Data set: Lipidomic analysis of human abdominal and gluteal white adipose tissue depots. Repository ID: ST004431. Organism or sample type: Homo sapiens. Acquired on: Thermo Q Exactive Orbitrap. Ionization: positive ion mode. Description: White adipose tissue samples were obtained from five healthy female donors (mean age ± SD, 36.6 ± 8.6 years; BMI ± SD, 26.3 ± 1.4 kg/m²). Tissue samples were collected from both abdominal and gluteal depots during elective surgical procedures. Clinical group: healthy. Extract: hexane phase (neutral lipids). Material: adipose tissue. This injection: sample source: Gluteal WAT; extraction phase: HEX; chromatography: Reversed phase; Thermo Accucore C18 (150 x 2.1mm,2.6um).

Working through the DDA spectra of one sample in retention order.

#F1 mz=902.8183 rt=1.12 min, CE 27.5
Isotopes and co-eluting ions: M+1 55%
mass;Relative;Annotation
67.0551;12;C5H7+
69.0707;17;C5H9+
81.0706;24;C6H9+
83.0863;23;C6H11+
95.0861;26;C7H11+
97.1018;17;C7H13+
107.0859;7;C8H11+
109.1017;16;C8H13+
111.1174;9;C8H15+
121.1016;17;
135.1171;18;
247.2428;10;C18H31+
265.2530;25;C18H33O+
603.5355;100;C39H71O4+
Level 3: TG 54:3 | C57H104O6 | [M+NH4]+.

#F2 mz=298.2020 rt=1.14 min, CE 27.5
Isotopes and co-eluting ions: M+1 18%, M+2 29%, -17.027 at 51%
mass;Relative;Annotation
57.0708;100;C4H9+
87.0447;4;
137.0963;29;C9H13O+
141.0548;3;
179.1069;5;C11H15O2+
197.1175;3;
Likely formula C16H24O4 ([M+NH4]+, ion C16H28NO4+).

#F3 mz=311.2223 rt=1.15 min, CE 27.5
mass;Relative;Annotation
57.0707;100;C4H9+
80.9485;83;
81.0705;57;C6H9+
82.9455;52;
83.0862;25;C6H11+
95.0861;53;C7H11+
96.9638;43;
109.1017;27;C8H13+
121.1015;28;
209.0808;27;
209.1172;49;C12H17O3+
237.1123;53;
275.2004;61;
293.2117;30;C18H29O3+
Composition C18H31O4+; not identified further.

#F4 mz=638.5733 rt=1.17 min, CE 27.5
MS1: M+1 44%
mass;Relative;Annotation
67.0549;10;C5H7+
69.0706;10;C5H9+
81.0706;26;C6H9+
83.0862;17;C6H11+
95.0860;21;C7H11+
97.1016;15;C7H13+
109.1016;12;C8H13+
121.1016;18;
135.1169;12;
265.2529;11;C18H33O+
339.2897;100;
526.1843;14;
582.2471;29;
603.5358;39;C39H71O4+
DG 18:1_18:1, C39H72O5, [M+NH4]+; diacylglycerol by its class-specific fragments.

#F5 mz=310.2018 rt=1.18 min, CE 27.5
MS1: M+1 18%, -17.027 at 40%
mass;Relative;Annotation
57.0708;100;C4H9+
59.0500;4;C3H7O+
80.9486;11;
82.9455;6;
101.0601;6;C5H9O2+
164.9209;7;
209.1178;11;C12H17O3+
247.1695;5;C16H23O2+
269.1754;4;
293.1752;3;
Likely formula C17H24O4 ([M+NH4]+, ion C17H28NO4+).

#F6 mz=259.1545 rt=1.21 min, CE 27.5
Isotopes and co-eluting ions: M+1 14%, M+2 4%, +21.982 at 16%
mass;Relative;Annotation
57.0708;5;C4H9+
80.9485;7;
129.0186;100;C5H5O4+
185.0811;5;C9H13O4+
259.1522;12;C13H23O5+ (precursor)
Likely formula C13H22O5 ([M+H]+, ion C13H23O5+). Likely class: Keto acids and derivatives.
Possible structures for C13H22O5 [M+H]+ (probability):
- bis(2-methylpropyl) 3-oxopentanedioate, CC(C)COC(=O)CC(=O)CC(=O)OCC(C)C (0.09)
- dibutyl 3-oxopentanedioate, CCCCOC(=O)CC(=O)CC(=O)OCCCC (0.08)
- dibutyl 2-acetylpropanedioate, CCCCOC(=O)C(C(C)=O)C(=O)OCCCC (0.06)
- bis(2-methylpropyl) 2-acetylpropanedioate, CC(=O)C(C(=O)OCC(C)C)C(=O)OCC(C)C (0.05)
- none of these (0.72)

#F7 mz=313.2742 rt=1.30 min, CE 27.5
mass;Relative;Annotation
57.0708;34;C4H9+
69.0707;9;C5H9+
71.0863;31;C5H11+
80.9485;11;
81.0706;24;C6H9+
83.0863;17;C6H11+
85.1018;21;C6H13+
91.0549;100;C7H7+
95.0862;29;C7H11+
97.1018;11;C7H13+
109.1017;17;C8H13+
123.1171;10;
149.0235;29;
313.2737;47;C19H37O3+ (precursor)
Composition C19H37O3+; not identified further. May be an in-source fragment.

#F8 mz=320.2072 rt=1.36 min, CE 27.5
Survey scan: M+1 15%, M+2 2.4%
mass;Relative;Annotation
71.0499;56;C4H7O+
89.0604;20;C4H9O2+
215.1282;100;C11H19O4+
Composition C15H30NO6+; not identified further.

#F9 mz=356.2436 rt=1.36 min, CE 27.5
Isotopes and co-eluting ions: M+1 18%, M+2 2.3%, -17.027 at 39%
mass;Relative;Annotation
57.0708;37;C4H9+
80.9484;18;
82.9456;14;
90.9772;24;
96.9656;21;
149.0964;29;C10H13O+
191.1069;23;C12H15O2+
219.1023;14;
229.1589;59;C16H21O+
247.1696;47;C16H23O2+
257.1536;21;
275.1647;100;C17H23O3+
293.1761;27;C17H25O4+
293.2115;94;C18H29O3+
Likely formula C19H30O5 ([M+NH4]+, ion C19H34NO5+).

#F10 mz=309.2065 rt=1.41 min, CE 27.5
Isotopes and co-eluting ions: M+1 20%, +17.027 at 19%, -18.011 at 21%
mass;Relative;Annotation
57.0708;16;C4H9+
59.0500;40;C3H7O+
80.9485;16;
85.0291;15;C4H5O2+
101.0965;12;C6H13O+
115.0393;31;C5H7O3+
164.9206;15;
165.0546;11;C9H9O3+
175.1122;12;C12H15O+
193.1225;14;C12H17O2+
221.1174;100;C13H17O3+
253.1438;47;C14H21O4+
291.1955;13;
309.2057;17;C18H29O4+ (precursor)
Composition C18H29O4+; not identified further.

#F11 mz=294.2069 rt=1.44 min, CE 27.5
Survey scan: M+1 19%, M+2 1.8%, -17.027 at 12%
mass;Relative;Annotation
57.0708;25;C4H9+
161.0963;33;C11H13O+
165.0549;12;C9H9O3+
175.1120;8;C12H15O+
179.1069;4;
203.1069;50;
221.1175;100;C13H17O3+
281.1751;12;
Composition C17H28NO3+; not identified further. Likely class: Benzene and substituted derivatives.

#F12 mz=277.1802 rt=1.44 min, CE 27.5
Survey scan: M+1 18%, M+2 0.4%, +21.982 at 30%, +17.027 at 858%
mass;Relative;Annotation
57.0708;86;C4H9+
59.0500;4;
137.0599;3;
161.0599;5;C10H9O2+
161.0964;88;C11H13O+
163.0756;9;C10H11O2+
165.0549;59;C9H9O3+
175.1120;24;C12H15O+
179.1069;34;C11H15O2+
203.1069;48;C13H15O2+
219.1383;13;C14H19O2+
221.1175;100;C13H17O3+
263.1644;3;
Composition C17H25O3+; not identified further.
Possible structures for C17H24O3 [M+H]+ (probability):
- CC(C)(C)C1=CC(=CC(=O)CO)C=C(C(C)(C)C)C1=O (0.10)
- none of these (0.90)

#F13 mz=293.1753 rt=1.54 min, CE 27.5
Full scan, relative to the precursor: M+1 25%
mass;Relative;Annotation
57.0708;8;C4H9+
66.0033;4;
101.0603;14;C5H9O2+
111.0444;3;C6H7O2+
123.0808;2;C8H11O+
149.0965;2;C10H13O+
153.0549;3;C8H9O3+
181.0499;13;C9H9O4+
191.1069;4;C12H15O2+
209.1175;17;C12H17O3+
219.1017;4;C13H15O3+
237.1126;34;C13H17O4+
275.2011;2;
293.1752;100;C17H25O4+ (precursor)
Likely formula C17H24O4 ([M+H]+, ion C17H25O4+).

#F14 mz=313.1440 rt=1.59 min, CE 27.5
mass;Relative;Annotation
57.0708;7;C4H9+
59.0500;3;
71.0863;4;C5H11+
85.1019;3;
91.0549;100;C7H7+
95.0861;4;C7H11+
149.0236;29;C8H5O3+
191.0704;4;
209.0811;7;C11H13O4+
211.1332;4;
212.1366;4;
Benzyl butyl phthalate, CCCCOC(=O)c1ccccc1C(=O)OCc1ccccc1 or a close isomer (C19H20O4, [M+H]+). Likely class: Benzene and substituted derivatives.
Possible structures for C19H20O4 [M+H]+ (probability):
- Benzyl butyl phthalate, CCCCOC(=O)c1ccccc1C(=O)OCc1ccccc1 (0.91)
- none of these (0.09)

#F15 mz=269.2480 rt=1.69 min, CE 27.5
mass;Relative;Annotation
57.0708;100;C4H9+
69.0707;62;C5H9+
71.0864;39;C5H11+
80.9486;58;
81.0706;48;C6H9+
83.0862;34;C6H11+
95.0861;66;C7H11+
96.9637;27;
109.1017;80;C8H13+
121.1016;41;
123.1172;60;
135.1172;37;
137.1328;39;
251.2010;49;
Composition C17H33O2+; not identified further.

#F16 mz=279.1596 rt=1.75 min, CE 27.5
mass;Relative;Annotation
57.0708;29;C4H9+
67.0550;4;C5H7+
80.9485;31;
81.0705;5;C6H9+
90.9772;3;
95.0861;6;C7H11+
107.0860;3;
109.1016;4;
121.1016;4;
149.0236;100;C8H5O3+
167.0342;6;C8H7O4+
191.0706;15;C11H11O3+
209.0812;24;C11H13O4+
Likely formula C16H22O4 ([M+H]+, ion C16H23O4+). Likely class: Benzene and substituted derivatives.
Possible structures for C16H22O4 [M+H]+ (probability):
- 2-O-pentan-2-yl 1-O-propyl benzene-1,2-dicarboxylate, CCCOC(=O)c1ccccc1C(=O)OC(C)CCC (0.06)
- Dibutyl phthalate, CCCCOC(=O)c1ccccc1C(=O)OCCCC (0.04)
- Diisobutyl phthalate, CC(C)COC(=O)c1ccccc1C(=O)OCC(C)C (0.03)
- none of these (0.87)

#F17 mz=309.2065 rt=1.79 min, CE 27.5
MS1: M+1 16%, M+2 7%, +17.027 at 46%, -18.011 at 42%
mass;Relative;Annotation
57.0707;24;C4H9+
59.0500;100;C3H7O+
71.0863;18;C5H11+
80.9485;23;
83.0863;23;C6H11+
101.0966;37;C6H13O+
117.0916;27;C6H13O2+
123.0807;17;C8H11O+
164.9207;40;
193.1229;19;C12H17O2+
235.1335;16;C14H19O3+
273.1856;24;C18H25O2+
291.1961;26;C18H27O3+
309.2054;20;C18H29O4+ (precursor)
Composition C18H29O4+; not identified further.

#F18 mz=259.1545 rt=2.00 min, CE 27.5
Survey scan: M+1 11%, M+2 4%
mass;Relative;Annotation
57.0707;4;C4H9+
129.0186;100;C5H5O4+
185.0811;5;C9H13O4+
189.0760;3;
259.1522;11;C13H23O5+ (precursor)
Likely formula C13H22O5 ([M+H]+, ion C13H23O5+). Likely class: Keto acids and derivatives.
Possible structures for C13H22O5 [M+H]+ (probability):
- bis(2-methylpropyl) 3-oxopentanedioate, CC(C)COC(=O)CC(=O)CC(=O)OCC(C)C (0.09)
- dibutyl 3-oxopentanedioate, CCCCOC(=O)CC(=O)CC(=O)OCCCC (0.08)
- dibutyl 2-acetylpropanedioate, CCCCOC(=O)C(C(C)=O)C(=O)OCCCC (0.06)
- bis(2-methylpropyl) 2-acetylpropanedioate, CC(=O)C(C(=O)OCC(C)C)C(=O)OCC(C)C (0.05)
- none of these (0.72)

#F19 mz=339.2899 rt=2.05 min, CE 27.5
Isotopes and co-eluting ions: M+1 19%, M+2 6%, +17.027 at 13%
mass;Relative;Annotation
57.0708;27;C4H9+
67.0550;23;C5H7+
69.0707;43;C5H9+
80.9486;24;
81.0706;46;C6H9+
82.9456;23;
83.0862;57;C6H11+
95.0861;63;C7H11+
97.1017;41;C7H13+
107.0861;21;C8H11+
109.1016;53;C8H13+
121.1017;31;
135.1171;31;
339.2896;100;C21H39O3+ (precursor)
Composition C21H39O3+; not identified further. May be an in-source fragment.

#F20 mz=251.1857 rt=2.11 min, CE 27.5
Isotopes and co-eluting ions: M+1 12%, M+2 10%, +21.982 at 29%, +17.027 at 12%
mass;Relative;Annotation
57.0708;12;C4H9+
59.0500;100;C3H7O+
81.0706;8;C6H9+
83.0862;10;C6H11+
89.0604;26;C4H9O2+
95.0497;8;C6H7O+
95.0861;12;C7H11+
96.9643;10;
98.9847;16;
101.0967;35;C6H13O+
117.0914;15;C6H13O2+
121.1017;8;
133.0862;8;C6H13O3+
153.0703;11;
Likely formula C12H26O5 ([M+H]+, ion C12H27O5+).

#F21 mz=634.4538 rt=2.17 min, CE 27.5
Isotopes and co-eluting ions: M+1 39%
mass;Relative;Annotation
57.0708;18;C4H9+
71.0864;53;C5H11+
85.1018;28;C6H13+
87.0448;16;C4H7O2+
89.0604;100;C4H9O2+
96.9627;12;
96.9661;9;
121.0654;13;C8H9O+
133.0863;96;C6H13O3+
149.1176;17;
165.0914;15;C10H13O2+
177.1126;17;C8H17O4+
247.2061;35;C17H27O+
291.2322;48;C19H31O2+
Formula C33H60O10, ion [M+NH4]+. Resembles Nonoxynol-9 (CCCCCCCCCc1ccc(OCCOCCOCCOCCOCCOCCOCCOCCOCCO)cc1) but not peak for peak; possibly an isomer. (Benzenoids / Phenol ethers)

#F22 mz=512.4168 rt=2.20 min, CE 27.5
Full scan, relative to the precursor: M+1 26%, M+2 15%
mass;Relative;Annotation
57.0708;6;C4H9+
71.0863;5;C5H11+
85.1018;8;C6H13+
87.0446;4;C4H7O2+
89.0603;89;C4H9O2+
96.9632;3;
107.0708;9;C4H11O3+
133.0863;100;C6H13O3+
149.1175;13;
164.9207;4;
177.1124;24;C8H17O4+
239.1495;3;C10H23O6+
283.1754;3;
327.2019;16;C14H31O8+
Level 3: related to the [M+NH4]+ ion of Polidocanol, CCCCCCCCCCCCOCCOCCOCCOCCOCCOCCOCCOCCOCCO, with -C4H8O2 (-88.0524 Da). Formula C26H54O8, [M+NH4]+. The link is tentative.

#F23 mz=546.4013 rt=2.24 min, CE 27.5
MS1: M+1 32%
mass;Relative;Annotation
57.0708;19;C4H9+
71.0863;57;C5H11+
85.1019;29;C6H13+
87.0447;14;C4H7O2+
89.0604;100;
121.0653;35;C8H9O+
133.0863;89;
147.0807;12;C10H11O+
149.1176;19;
165.0913;34;C10H13O2+
177.1125;18;
209.1175;10;C12H17O3+
247.2060;40;C17H27O+
291.2322;43;C19H31O2+
Likely formula C29H52O8 ([M+NH4]+, ion C29H56NO8+). Likely class: Phenol ethers.
Possible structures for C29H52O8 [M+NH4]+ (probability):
- CCCCCCCCCc1ccc(OCCOCCOCCOCCOCCOCCOCCO)cc1 (0.49)
- CCCCCCC(C)(C)c1ccc(OCCOCCOCCOCCOCCOCCOCCO)cc1 (0.06)
- CCC(C)CCC(CC)c1ccc(OCCOCCOCCOCCOCCOCCOCCO)cc1 (0.05)
- CC(C)CCCCCCc1ccc(OCCOCCOCCOCCOCCOCCOCCO)cc1 (0.03)
- none of these (0.37)

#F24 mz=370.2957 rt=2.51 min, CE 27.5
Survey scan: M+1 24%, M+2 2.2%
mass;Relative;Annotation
57.0708;33;C4H9+
71.0863;85;C5H11+
85.1019;56;C6H13+
89.0604;54;
107.0708;7;C4H11O3+
121.0652;85;C8H9O+
133.0862;42;
139.0757;20;C8H11O2+
149.1176;7;
164.9205;7;
165.0913;100;C10H13O2+
183.1019;7;C10H15O3+
227.1281;92;C12H19O4+
328.0817;11;
Likely formula C21H36O4 ([M+NH4]+, ion C21H40NO4+).
Possible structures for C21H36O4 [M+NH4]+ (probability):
- CCCCCCC(C)(C)c1ccc(OCCOCCOCCO)cc1 (0.30)
- none of these (0.70)

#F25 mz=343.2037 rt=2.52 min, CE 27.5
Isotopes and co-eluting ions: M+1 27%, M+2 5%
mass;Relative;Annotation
57.0708;19;C4H9+
175.0158;71;C6H8O4P+
203.0472;54;C8H12O4P+
231.0785;55;C10H16O4P+
235.0733;14;
240.2326;27;
259.1099;91;C12H20O4P+
263.1048;6;
287.1411;100;C14H24O4P+
291.1360;15;
319.1671;14;
343.2042;4;C18H32O4P+ (precursor)
Likely formula C18H31O4P ([M+H]+, ion C18H32O4P+).
Possible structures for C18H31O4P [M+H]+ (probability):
- (2,4-ditert-butylphenyl) diethyl phosphate, CCOP(=O)(OCC)Oc1ccc(C(C)(C)C)cc1C(C)(C)C (0.33)
- 2,6-ditert-butyl-4-diethoxyphosphorylphenol, CCOP(=O)(OCC)c1cc(C(C)(C)C)c(O)c(C(C)(C)C)c1 (0.13)
- none of these (0.54)

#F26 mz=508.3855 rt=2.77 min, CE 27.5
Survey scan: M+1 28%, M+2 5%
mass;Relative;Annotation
83.0863;15;C6H11+
89.0604;54;C4H9O2+
95.0862;19;C7H11+
107.0861;18;C8H11+
109.1017;13;C8H13+
121.1016;23;
133.0863;50;C6H13O3+
135.1172;100;
149.1328;14;
177.1125;13;C8H17O4+
191.1799;25;C14H23+
195.1232;25;C8H19O5+
239.1493;18;C10H23O6+
283.1758;16;C12H27O7+
Likely formula C26H50O8 ([M+NH4]+, ion C26H54NO8+).

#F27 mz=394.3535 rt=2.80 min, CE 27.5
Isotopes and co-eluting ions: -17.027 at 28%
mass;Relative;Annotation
57.0708;25;C4H9+
65.8836;28;
65.8856;16;
71.0864;21;C5H11+
85.1020;17;C6H13+
89.0604;100;
96.9641;18;
107.0708;19;C4H11O3+
133.0862;74;
149.1176;18;
151.0968;16;C6H15O4+
164.9208;18;
195.1230;87;C8H19O5+
251.0473;19;
Likely formula C21H44O5 ([M+NH4]+, ion C21H48NO5+). Likely class: Organooxygen compounds.
Possible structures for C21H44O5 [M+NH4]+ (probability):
- 2-[2-[2-(2-tridecoxyethoxy)ethoxy]ethoxy]ethanol, CCCCCCCCCCCCCOCCOCCOCCOCCO (0.08)
- 2-[2-[2-(2-tridecan-7-yloxyethoxy)ethoxy]ethoxy]ethanol, CCCCCCC(CCCCCC)OCCOCCOCCOCCO (0.06)
- CCCCCCCCCCCC(C)OCCOCCOCCOCCO (in silico) (0.04)
- none of these (0.82)

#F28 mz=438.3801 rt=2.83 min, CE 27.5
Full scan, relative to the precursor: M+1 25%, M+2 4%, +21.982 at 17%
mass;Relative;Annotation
57.0708;21;C4H9+
71.0863;24;C5H11+
80.9486;16;
85.1018;15;C6H13+
89.0604;95;
96.9641;9;
107.0708;8;C4H11O3+
133.0862;100;
149.1175;19;
151.0966;11;C6H15O4+
164.9206;7;
177.1122;14;
195.1230;11;C8H19O5+
239.1494;41;C10H23O6+
Likely formula C23H48O6 ([M+NH4]+, ion C23H52NO6+). Likely class: Organooxygen compounds.
Possible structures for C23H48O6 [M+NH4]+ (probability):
- 2-[2-[2-[2-(2-tridecoxyethoxy)ethoxy]ethoxy]ethoxy]ethanol, CCCCCCCCCCCCCOCCOCCOCCOCCOCCO (0.30)
- CCCCCCCCCCCC(C)OCCOCCOCCOCCOCCO (in silico) (0.07)
- none of these (0.63)

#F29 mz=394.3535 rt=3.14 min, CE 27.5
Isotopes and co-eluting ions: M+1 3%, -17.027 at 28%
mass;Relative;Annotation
57.0708;21;C4H9+
71.0864;23;C5H11+
80.9486;21;
85.1019;16;C6H13+
89.0604;100;
96.9641;23;
107.0710;19;C4H11O3+
133.0863;70;
149.1176;16;
151.0968;10;C6H15O4+
164.9209;11;
177.1123;18;
195.1231;80;C8H19O5+
227.2012;6;
Likely formula C21H44O5 ([M+NH4]+, ion C21H48NO5+). Likely class: Organooxygen compounds.
Possible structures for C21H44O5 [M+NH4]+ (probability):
- 2-[2-[2-(2-tridecoxyethoxy)ethoxy]ethoxy]ethanol, CCCCCCCCCCCCCOCCOCCOCCOCCO (0.09)
- 2-[2-[2-(2-tridecan-7-yloxyethoxy)ethoxy]ethoxy]ethanol, CCCCCCC(CCCCCC)OCCOCCOCCOCCO (0.06)
- CCCCCCCCCCCC(C)OCCOCCOCCOCCO (in silico) (0.04)
- none of these (0.81)

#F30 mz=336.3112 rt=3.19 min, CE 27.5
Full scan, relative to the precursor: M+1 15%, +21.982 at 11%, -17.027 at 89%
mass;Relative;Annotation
57.0708;32;C4H9+
71.0864;29;C5H11+
80.9486;25;
85.1019;21;C6H13+
89.0604;100;
96.9630;19;
99.1174;9;C7H15+
107.0709;18;C4H11O3+
107.9674;12;
123.1173;12;
133.0862;32;
149.1177;18;
151.0968;62;C6H15O4+
164.9211;11;
Triethylene Glycol Monododecyl Ether, CCCCCCCCCCCCOCCOCCOCCO or a close isomer (C18H38O4, [M+NH4]+). Likely class: Organooxygen compounds.
Possible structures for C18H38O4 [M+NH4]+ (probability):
- Triethylene Glycol Monododecyl Ether, CCCCCCCCCCCCOCCOCCOCCO (0.35)
- none of these (0.65)

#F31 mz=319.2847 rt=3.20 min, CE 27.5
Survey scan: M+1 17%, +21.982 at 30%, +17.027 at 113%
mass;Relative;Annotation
57.0708;38;C4H9+
69.0706;8;
71.0864;37;C5H11+
85.1019;24;C6H13+
87.0810;6;
89.0604;100;
96.9644;10;
107.0708;15;C4H11O3+
107.9672;9;
120.9875;4;
133.0863;20;
149.1176;19;
151.0967;21;C6H15O4+
164.9209;8;
C18H38O4, seen as [M+H]+. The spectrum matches Triethylene Glycol Monododecyl Ether, CCCCCCCCCCCCOCCOCCOCCO (MSI level 2). Chain, branch and double-bond positions are not determined.

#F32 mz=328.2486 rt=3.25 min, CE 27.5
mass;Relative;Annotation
57.0707;49;C4H9+
58.0660;24;C3H8N+
67.0551;24;C5H7+
71.0863;23;C5H11+
81.0706;41;C6H9+
95.0861;29;C7H11+
96.9633;27;
98.9848;84;
104.0711;29;C4H10NO2+
159.0421;28;
184.2063;100;C12H26N+
193.1590;37;C13H21O+
275.2009;44;
293.2116;50;C18H29O3+
Composition C18H34NO4+; not identified further. This ion alone may not settle the call.

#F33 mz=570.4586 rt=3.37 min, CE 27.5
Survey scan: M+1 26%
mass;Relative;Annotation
57.0708;15;C4H9+
69.0707;6;C5H9+
71.0864;26;C5H11+
85.1019;15;C6H13+
87.0448;8;C4H7O2+
89.0604;100;C4H9O2+
96.9636;7;
107.0710;6;C4H11O3+
117.0915;6;C6H13O2+
133.0863;93;C6H13O3+
149.1175;21;
164.9208;17;
177.1126;22;C8H17O4+
371.2279;8;
Likely formula C29H60O9 ([M+NH4]+, ion C29H64NO9+). Likely class: Organooxygen compounds.
Possible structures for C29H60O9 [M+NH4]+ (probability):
- CCCCCCCCCCCCCOCCOCCOCCOCCOCCOCCOCCOCCO (0.13)
- CCCCCCCCCCCC(C)OCCOCCOCCOCCOCCOCCOCCOCCO (0.10)
- CCCCCCCCCCOCCOCCOCCOCCOCCOCCOCCOCCOC(C)C (0.05)
- CC(C)CCCCCCCCCCOCCOCCOCCOCCOCCOCCOCCOCCO (0.03)
- none of these (0.69)
